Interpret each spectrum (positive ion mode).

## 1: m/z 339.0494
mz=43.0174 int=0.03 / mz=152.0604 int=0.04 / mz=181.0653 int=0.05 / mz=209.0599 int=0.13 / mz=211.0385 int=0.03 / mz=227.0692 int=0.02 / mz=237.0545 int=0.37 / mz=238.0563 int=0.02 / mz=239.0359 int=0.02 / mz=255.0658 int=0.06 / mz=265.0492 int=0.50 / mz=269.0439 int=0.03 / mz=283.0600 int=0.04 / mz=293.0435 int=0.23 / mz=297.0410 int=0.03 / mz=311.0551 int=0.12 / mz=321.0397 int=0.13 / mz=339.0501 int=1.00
Ion C18H11O7+, likely [M+H]+ of C18H10O7; structure open. Confidence 0.98. RT = 6.0 min.
Ranked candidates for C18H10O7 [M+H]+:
  O=C1c2cc(O)c(O)c(O)c2C(=O)c2c1cc1cc(O)ccc1c2O (in silico): 0.06
  Cc1cc2cc3c(c(O)c2c(=O)o1)C(=O)c1c(O)cc(O)cc1C3=O: 0.04
  O=C1C2=CC=CC(=O)C2(O)C(=O)c2c1cc1c(c2O)C2C=COC2O1: 0.04
  other: 0.86
Peaks:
  43.0174 C2H3O+
  209.0599 C14H9O2+ loss of C4H2O5
  211.0385 C13H7O3+ loss of C5H4O4
  237.0545 C15H9O3+ loss of C3H2O4
  255.0658 C15H11O4+ loss of C3O3
  265.0492 C16H9O4+ loss of C2H2O3
  269.0439 C15H9O5+ loss of C3H2O2
  283.0600 C16H11O5+ loss of C2O2
  293.0435 C17H9O5+ loss of CH2O2
  311.0551 C17H11O6+ loss of CO
  339.0501 precursor

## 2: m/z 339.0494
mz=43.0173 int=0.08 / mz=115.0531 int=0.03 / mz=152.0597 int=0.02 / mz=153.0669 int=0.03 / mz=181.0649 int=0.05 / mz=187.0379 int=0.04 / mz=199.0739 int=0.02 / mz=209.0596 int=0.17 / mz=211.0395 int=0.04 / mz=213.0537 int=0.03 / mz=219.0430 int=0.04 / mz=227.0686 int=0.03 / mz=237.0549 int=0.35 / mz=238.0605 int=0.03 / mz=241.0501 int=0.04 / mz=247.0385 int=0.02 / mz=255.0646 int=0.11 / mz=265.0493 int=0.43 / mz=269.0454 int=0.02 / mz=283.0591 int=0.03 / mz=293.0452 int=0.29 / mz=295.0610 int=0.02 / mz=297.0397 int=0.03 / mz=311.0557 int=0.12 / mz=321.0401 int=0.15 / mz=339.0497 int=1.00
Ion C18H11O7+, likely [M+H]+ of C18H10O7; structure open. Confidence 0.97. RT = 6.1 min.
Ranked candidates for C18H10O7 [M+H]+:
  O=C1c2cc(O)c(O)c(O)c2C(=O)c2c1cc1cc(O)ccc1c2O (in silico): 0.06
  Cc1cc2cc3c(c(O)c2c(=O)o1)C(=O)c1c(O)cc(O)cc1C3=O: 0.04
  O=C1C2=CC=CC(=O)C2(O)C(=O)c2c1cc1c(c2O)C2C=COC2O1: 0.04
  other: 0.86
Peaks:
  43.0173 C2H3O+
  187.0379 C11H7O3+ loss of C7H4O4
  209.0596 C14H9O2+ loss of C4H2O5
  237.0549 C15H9O3+ loss of C3H2O4
  255.0646 C15H11O4+ loss of C3O3
  265.0493 C16H9O4+ loss of C2H2O3
  283.0591 C16H11O5+ loss of C2O2
  297.0397 C16H9O6+ loss of C2H2O
  311.0557 C17H11O6+ loss of CO
  339.0497 precursor

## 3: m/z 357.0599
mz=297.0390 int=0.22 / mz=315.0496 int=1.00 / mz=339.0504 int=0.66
Ion formula C18H13O8+; adduct and structure open. Confidence 0.99. RT = 6.1 min.
Peaks:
  297.0390 C16H9O6+ loss of C2H4O2
  315.0496 C16H11O7+ loss of C2H2O
  339.0504 C18H11O7+ loss of H2O

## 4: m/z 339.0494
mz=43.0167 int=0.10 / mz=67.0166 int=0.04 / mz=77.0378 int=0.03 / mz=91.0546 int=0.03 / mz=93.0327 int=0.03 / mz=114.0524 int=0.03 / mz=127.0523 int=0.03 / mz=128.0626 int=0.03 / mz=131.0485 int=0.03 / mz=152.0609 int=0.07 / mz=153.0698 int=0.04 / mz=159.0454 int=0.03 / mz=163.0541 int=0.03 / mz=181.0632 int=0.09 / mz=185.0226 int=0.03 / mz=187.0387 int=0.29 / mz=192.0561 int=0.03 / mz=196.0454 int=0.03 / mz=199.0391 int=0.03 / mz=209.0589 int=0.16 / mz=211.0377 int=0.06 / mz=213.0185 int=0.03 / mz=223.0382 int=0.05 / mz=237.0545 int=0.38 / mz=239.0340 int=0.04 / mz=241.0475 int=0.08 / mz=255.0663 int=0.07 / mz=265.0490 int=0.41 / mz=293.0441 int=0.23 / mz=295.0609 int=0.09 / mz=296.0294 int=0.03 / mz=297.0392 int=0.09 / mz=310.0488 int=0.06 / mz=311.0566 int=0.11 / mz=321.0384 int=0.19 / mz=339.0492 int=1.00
Ion C18H11O7+, likely [M+H]+ of C18H10O7; structure open. Confidence 0.94. RT = 6.1 min.
Ranked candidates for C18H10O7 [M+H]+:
  O=C1c2cc(O)c(O)c(O)c2C(=O)c2c1cc1cc(O)ccc1c2O (in silico): 0.06
  Cc1cc2cc3c(c(O)c2c(=O)o1)C(=O)c1c(O)cc(O)cc1C3=O: 0.04
  O=C1C2=CC=CC(=O)C2(O)C(=O)c2c1cc1c(c2O)C2C=COC2O1: 0.04
  other: 0.86
Peaks:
  43.0167 C2H3O+
  77.0378 C6H5+
  93.0327 C6H5O+
  152.0609 C12H8+•
  163.0541 C13H7+ loss of C5H4O7
  187.0387 C11H7O3+ loss of C7H4O4
  199.0391 C12H7O3+ loss of C6H4O4
  209.0589 C14H9O2+ loss of C4H2O5
  211.0377 C13H7O3+ loss of C5H4O4
  237.0545 C15H9O3+ loss of C3H2O4
  265.0490 C16H9O4+ loss of C2H2O3
  293.0441 C17H9O5+ loss of CH2O2
  297.0392 C16H9O6+ loss of C2H2O
  339.0492 precursor

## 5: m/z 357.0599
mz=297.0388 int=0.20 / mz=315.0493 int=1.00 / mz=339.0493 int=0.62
Ion C18H13O8+, likely [M+H]+ of C18H12O8; structure open. Confidence 0.96. RT = 6.1 min.
Peaks:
  297.0388 C16H9O6+ loss of C2H4O2
  315.0493 C16H11O7+ loss of C2H2O
  339.0493 C18H11O7+ loss of H2O

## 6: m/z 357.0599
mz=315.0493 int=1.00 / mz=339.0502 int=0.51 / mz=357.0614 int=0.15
Ion formula C18H13O8+; adduct and structure open. Confidence 0.99. RT = 6.1 min.
Peaks:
  315.0493 C16H11O7+ loss of C2H2O
  339.0502 C18H11O7+ loss of H2O
  357.0614 precursor

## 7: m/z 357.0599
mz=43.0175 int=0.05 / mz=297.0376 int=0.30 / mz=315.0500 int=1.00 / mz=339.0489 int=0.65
Ion formula C18H13O8+; adduct and structure open. Confidence 0.99. RT = 6.1 min.
Peaks:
  43.0175 C2H3O+
  297.0376 C16H9O6+ loss of C2H4O2
  315.0500 C16H11O7+ loss of C2H2O
  339.0489 C18H11O7+ loss of H2O

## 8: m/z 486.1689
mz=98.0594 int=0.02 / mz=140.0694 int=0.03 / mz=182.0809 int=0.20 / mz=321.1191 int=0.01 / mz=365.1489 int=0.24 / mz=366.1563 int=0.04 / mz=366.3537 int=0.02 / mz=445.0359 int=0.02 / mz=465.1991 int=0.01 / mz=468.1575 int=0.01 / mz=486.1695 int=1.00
Formula C22H21F2N7O4 ([M+H]+), rings plus double bonds: 15. No structure assigned. RT = 6.2 min.
Peaks:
  98.0594 C5H8NO+
  140.0694 C7H10NO2+
  468.1575 C22H20F2N7O3+ loss of H2O
  486.1695 precursor

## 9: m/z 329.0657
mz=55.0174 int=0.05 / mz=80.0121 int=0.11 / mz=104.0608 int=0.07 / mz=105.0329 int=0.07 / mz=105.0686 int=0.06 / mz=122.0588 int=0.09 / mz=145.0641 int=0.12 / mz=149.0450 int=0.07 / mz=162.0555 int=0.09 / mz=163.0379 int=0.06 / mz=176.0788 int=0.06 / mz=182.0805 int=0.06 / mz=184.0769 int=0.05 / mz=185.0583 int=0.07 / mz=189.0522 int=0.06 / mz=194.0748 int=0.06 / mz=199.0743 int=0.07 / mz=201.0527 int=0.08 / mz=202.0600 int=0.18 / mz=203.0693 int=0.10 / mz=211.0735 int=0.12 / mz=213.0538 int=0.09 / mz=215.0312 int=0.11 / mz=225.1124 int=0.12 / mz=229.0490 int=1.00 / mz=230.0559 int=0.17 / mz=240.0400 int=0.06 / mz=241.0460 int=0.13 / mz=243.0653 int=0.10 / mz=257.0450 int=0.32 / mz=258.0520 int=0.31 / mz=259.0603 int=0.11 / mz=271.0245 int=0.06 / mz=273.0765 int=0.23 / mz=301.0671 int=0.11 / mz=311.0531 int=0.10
Ion C17H13O7+, likely [M+H]+ of C17H12O7; structure open. Confidence 0.90. RT = 6.2 min.
Ranked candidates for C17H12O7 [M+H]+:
  Aflatoxin Q1, COc1cc2c(c3oc(=O)c4c(c13)C(O)CC4=O)C1C=COC1O2: 0.47
  Aflatoxin M1, COc1cc2c(c3oc(=O)c4c(c13)CCC4=O)C1(O)C=COC1O2: 0.30
  other: 0.23
Peaks:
  55.0174 C3H3O+
  105.0329 C7H5O+
  145.0641 C10H9O+ loss of C7H4O6
  163.0379 C9H7O3+ loss of C8H6O4
  185.0583 C12H9O2+ loss of C5H4O5
  199.0743 C13H11O2+ loss of C4H2O5
  213.0538 C13H9O3+ loss of C4H4O4
  229.0490 C13H9O4+ loss of C4H4O3
  230.0559 C13H10O4+•
  243.0653 C14H11O4+ loss of C3H2O3
  257.0450 C14H9O5+ loss of C3H4O2
  258.0520 C14H10O5+•
  259.0603 C14H11O5+ loss of C3H2O2
  311.0531 C17H11O6+ loss of H2O

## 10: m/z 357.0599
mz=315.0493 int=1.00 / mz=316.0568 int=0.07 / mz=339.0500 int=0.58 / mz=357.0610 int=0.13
Ion formula C18H13O8+; adduct and structure open. Confidence 0.99. RT = 6.2 min.
Peaks:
  315.0493 C16H11O7+ loss of C2H2O
  339.0500 C18H11O7+ loss of H2O
  357.0610 precursor

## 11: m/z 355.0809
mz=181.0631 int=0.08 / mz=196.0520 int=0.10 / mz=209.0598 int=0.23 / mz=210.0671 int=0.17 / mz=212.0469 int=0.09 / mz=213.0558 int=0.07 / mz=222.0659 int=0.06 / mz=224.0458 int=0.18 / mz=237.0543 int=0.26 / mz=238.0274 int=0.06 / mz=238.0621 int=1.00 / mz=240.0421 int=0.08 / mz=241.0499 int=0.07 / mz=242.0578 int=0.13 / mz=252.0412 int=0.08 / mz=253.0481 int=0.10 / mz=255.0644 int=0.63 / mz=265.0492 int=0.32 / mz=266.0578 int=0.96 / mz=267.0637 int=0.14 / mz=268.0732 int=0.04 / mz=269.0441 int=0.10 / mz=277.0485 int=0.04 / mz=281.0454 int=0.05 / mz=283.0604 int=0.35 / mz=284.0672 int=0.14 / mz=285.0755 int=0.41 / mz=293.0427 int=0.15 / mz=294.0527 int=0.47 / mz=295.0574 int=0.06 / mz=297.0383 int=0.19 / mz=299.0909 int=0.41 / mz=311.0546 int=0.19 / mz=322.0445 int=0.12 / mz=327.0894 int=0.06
Ion C19H15O7+, likely [M+H]+ of C19H14O7; structure open. Confidence 0.97. RT = 6.4 min.
Peaks:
  196.0520 C13H8O2+•
  209.0598 C14H9O2+ loss of C5H6O5
  210.0671 C14H10O2+•
  224.0458 C14H8O3+•
  237.0543 C15H9O3+ loss of C4H6O4
  238.0621 C15H10O3+•
  241.0499 C14H9O4+ loss of C5H6O3
  242.0578 C14H10O4+•
  253.0481 C15H9O4+ loss of C4H6O3
  255.0644 C15H11O4+ loss of C4H4O3
  265.0492 C16H9O4+ loss of C3H6O3
  266.0578 C16H10O4+•
  269.0441 C15H9O5+ loss of C4H6O2
  277.0485 C17H9O4+ loss of C2H6O3
  283.0604 C16H11O5+ loss of C3H4O2
  284.0672 C16H12O5+•
  285.0755 C16H13O5+ loss of C3H2O2
  293.0427 C17H9O5+ loss of C2H6O2
  294.0527 C17H10O5+•
  297.0383 C16H9O6+ loss of C3H6O
  299.0909 C17H15O5+ loss of C2O2
  311.0546 C17H11O6+ loss of C2H4O

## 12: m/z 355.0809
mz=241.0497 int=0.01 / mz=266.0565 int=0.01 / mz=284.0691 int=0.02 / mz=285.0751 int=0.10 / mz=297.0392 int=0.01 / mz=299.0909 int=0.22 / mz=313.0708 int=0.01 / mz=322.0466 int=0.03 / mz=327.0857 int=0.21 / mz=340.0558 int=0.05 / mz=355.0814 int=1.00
Ion C19H15O7+, likely [M+H]+ of C19H14O7; structure open. Confidence 0.96. RT = 6.4 min.
Ranked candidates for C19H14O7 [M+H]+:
  COc1cccc2oc3c4c(cc(OC)c3c(=O)c12)OC1OC2OC2C41: 0.18
  COc1cccc2oc3c4c(cc(OC)c3c(=O)c12)OC1OC=CC41O: 0.17
  COc1ccc(O)c2c(=O)c3c(OC)c4c(cc3oc12)C1C=COC1O4: 0.06
  other: 0.59
Peaks:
  241.0497 C14H9O4+ loss of C5H6O3
  285.0751 C16H13O5+ loss of C3H2O2
  297.0392 C16H9O6+ loss of C3H6O
  299.0909 C17H15O5+ loss of C2O2
  313.0708 C17H13O6+ loss of C2H2O
  322.0466 C18H10O6+•
  327.0857 C18H15O6+ loss of CO
  340.0558 C18H12O7+•
  355.0814 precursor

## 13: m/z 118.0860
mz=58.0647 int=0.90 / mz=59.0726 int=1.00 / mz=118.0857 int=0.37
Ion formula C5H12NO2+; adduct and structure open. Class: Carboxylic acids and derivatives. Confidence 1.00. RT = 6.4 min.
Peaks:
  58.0647 C3H8N+ loss of C2H4O2
  118.0857 precursor

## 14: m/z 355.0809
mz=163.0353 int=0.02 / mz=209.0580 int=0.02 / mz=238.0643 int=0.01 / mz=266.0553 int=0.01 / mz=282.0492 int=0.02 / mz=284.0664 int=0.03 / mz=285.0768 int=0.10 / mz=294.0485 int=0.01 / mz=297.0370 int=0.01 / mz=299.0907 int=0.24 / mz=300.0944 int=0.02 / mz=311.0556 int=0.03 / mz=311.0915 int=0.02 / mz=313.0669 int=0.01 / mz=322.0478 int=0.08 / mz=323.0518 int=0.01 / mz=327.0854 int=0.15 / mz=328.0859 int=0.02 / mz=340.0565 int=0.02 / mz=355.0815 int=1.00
Ion C19H15O7+, likely [M+H]+ of C19H14O7; structure open. Confidence 0.94. RT = 6.4 min.
Ranked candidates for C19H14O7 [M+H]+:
  COc1cccc2oc3c4c(cc(OC)c3c(=O)c12)OC1OC2OC2C41: 0.18
  COc1cccc2oc3c4c(cc(OC)c3c(=O)c12)OC1OC=CC41O: 0.17
  COc1ccc(O)c2c(=O)c3c(OC)c4c(cc3oc12)C1C=COC1O4: 0.06
  other: 0.59
Peaks:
  284.0664 C16H12O5+•
  299.0907 C17H15O5+ loss of C2O2
  311.0556 C17H11O6+ loss of C2H4O
  311.0915 C18H15O5+ loss of CO2
  322.0478 C18H10O6+•
  327.0854 C18H15O6+ loss of CO
  355.0815 precursor

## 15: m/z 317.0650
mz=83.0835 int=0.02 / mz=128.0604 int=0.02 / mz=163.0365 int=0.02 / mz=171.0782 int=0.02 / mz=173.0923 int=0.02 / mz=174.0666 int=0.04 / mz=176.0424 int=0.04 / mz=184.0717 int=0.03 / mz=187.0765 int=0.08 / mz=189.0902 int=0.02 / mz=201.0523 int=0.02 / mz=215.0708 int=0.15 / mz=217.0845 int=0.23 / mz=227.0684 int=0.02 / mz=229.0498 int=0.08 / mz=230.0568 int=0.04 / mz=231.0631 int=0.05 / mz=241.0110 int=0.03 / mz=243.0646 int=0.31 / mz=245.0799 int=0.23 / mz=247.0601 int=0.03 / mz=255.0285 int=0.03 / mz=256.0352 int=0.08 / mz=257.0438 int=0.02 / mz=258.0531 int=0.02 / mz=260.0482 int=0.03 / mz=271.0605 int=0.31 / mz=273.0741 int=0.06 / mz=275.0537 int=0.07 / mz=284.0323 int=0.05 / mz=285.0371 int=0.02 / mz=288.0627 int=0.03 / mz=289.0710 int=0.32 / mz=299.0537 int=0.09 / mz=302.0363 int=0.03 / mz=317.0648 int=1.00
Ion formula C16H13O7+; adduct and structure open. Confidence 1.00. RT = 6.6 min.
Peaks:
  174.0666 C11H10O2+•
  217.0845 C13H13O3+ loss of C3O4
  229.0498 C13H9O4+ loss of C3H4O3
  230.0568 C13H10O4+•
  243.0646 C14H11O4+ loss of C2H2O3
  245.0799 C14H13O4+ loss of C2O3
  247.0601 C13H11O5+ loss of C3H2O2
  256.0352 C14H8O5+•
  257.0438 C14H9O5+ loss of C2H4O2
  271.0605 C15H11O5+ loss of CH2O2
  273.0741 C15H13O5+ loss of CO2
  275.0537 C14H11O6+ loss of C2H2O
  288.0627 C15H12O6+•
  289.0710 C15H13O6+ loss of CO
  299.0537 C16H11O6+ loss of H2O
  317.0648 precursor

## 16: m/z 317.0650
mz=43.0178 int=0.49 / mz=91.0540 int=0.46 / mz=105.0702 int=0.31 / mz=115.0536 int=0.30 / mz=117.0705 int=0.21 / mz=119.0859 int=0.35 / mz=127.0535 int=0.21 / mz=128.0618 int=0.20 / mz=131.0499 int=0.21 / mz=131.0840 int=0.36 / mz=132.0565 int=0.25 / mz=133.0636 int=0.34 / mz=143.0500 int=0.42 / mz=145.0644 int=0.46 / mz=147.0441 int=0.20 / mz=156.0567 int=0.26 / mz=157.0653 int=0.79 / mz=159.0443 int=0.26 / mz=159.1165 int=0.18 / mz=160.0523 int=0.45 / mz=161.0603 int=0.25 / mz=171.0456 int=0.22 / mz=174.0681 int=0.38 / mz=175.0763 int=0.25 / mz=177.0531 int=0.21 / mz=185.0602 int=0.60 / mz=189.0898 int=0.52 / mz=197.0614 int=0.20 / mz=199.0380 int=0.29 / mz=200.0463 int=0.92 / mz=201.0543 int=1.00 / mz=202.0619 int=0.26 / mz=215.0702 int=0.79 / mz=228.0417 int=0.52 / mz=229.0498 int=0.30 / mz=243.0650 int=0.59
Ion formula C16H13O7+; adduct and structure open. Confidence 0.98. RT = 6.6 min.
Peaks:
  43.0178 C2H3O+
  91.0540 C7H7+
  105.0702 C8H9+
  115.0536 C9H7+
  117.0705 C9H9+ loss of C7H4O7
  127.0535 C10H7+ loss of C6H6O7
  128.0618 C10H8+•
  132.0565 C9H8O+•
  133.0636 C9H9O+ loss of C7H4O6
  145.0644 C10H9O+ loss of C6H4O6
  147.0441 C9H7O2+ loss of C7H6O5
  156.0567 C11H8O+•
  157.0653 C11H9O+ loss of C5H4O6
  159.0443 C10H7O2+ loss of C6H6O5
  160.0523 C10H8O2+•
  185.0602 C12H9O2+ loss of C4H4O5
  199.0380 C12H7O3+ loss of C4H6O4
  200.0463 C12H8O3+•
  201.0543 C12H9O3+ loss of C4H4O4
  202.0619 C12H10O3+•
  215.0702 C13H11O3+ loss of C3H2O4
  228.0417 C13H8O4+•
  229.0498 C13H9O4+ loss of C3H4O3
  243.0650 C14H11O4+ loss of C2H2O3

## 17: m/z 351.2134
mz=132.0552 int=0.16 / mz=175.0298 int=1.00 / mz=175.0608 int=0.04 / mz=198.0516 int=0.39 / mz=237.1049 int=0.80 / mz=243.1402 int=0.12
No annotation. RT = 6.6 min

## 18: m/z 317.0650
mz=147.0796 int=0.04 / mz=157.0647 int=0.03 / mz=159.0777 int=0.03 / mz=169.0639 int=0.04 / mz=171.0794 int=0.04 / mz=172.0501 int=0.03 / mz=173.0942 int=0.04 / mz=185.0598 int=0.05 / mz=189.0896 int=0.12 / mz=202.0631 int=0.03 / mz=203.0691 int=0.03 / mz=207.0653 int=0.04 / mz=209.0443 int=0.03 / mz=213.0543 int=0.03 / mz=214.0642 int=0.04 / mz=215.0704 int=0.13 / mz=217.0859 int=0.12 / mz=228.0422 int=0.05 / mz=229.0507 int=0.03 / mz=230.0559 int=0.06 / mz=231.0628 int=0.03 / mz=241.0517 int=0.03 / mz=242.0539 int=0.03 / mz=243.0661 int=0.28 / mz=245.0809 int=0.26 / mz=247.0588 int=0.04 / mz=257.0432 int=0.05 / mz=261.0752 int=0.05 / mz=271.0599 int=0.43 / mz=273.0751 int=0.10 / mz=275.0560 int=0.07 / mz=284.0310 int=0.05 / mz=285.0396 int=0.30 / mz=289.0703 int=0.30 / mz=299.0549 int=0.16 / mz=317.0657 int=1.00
Ion formula C16H13O7+; adduct and structure open. Confidence 1.00. RT = 6.6 min.
Peaks:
  157.0647 C11H9O+ loss of C5H4O6
  169.0639 C12H9O+ loss of C4H4O6
  171.0794 C12H11O+ loss of C4H2O6
  185.0598 C12H9O2+ loss of C4H4O5
  203.0691 C12H11O3+ loss of C4H2O4
  209.0443 C10H9O5+ loss of C6H4O2
  213.0543 C13H9O3+ loss of C3H4O4
  215.0704 C13H11O3+ loss of C3H2O4
  217.0859 C13H13O3+ loss of C3O4
  230.0559 C13H10O4+•
  245.0809 C14H13O4+ loss of C2O3
  247.0588 C13H11O5+ loss of C3H2O2
  257.0432 C14H9O5+ loss of C2H4O2
  261.0752 C14H13O5+ loss of C2O2
  271.0599 C15H11O5+ loss of CH2O2
  273.0751 C15H13O5+ loss of CO2
  284.0310 C15H8O6+•
  285.0396 C15H9O6+ loss of CH4O
  289.0703 C15H13O6+ loss of CO
  299.0549 C16H11O6+ loss of H2O
  317.0657 precursor

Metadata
Organism: Aspergillus section Flavi
Mass spectrometer: Agilent Quadrupole Time-of-Flight LC/MS
Run details: medium: Czapek yeast agar (CYA); time: 7 days; extract: isopropanol:ethyl acetate (1:3) with 1% formic acid; material: agar culture plugs
Title: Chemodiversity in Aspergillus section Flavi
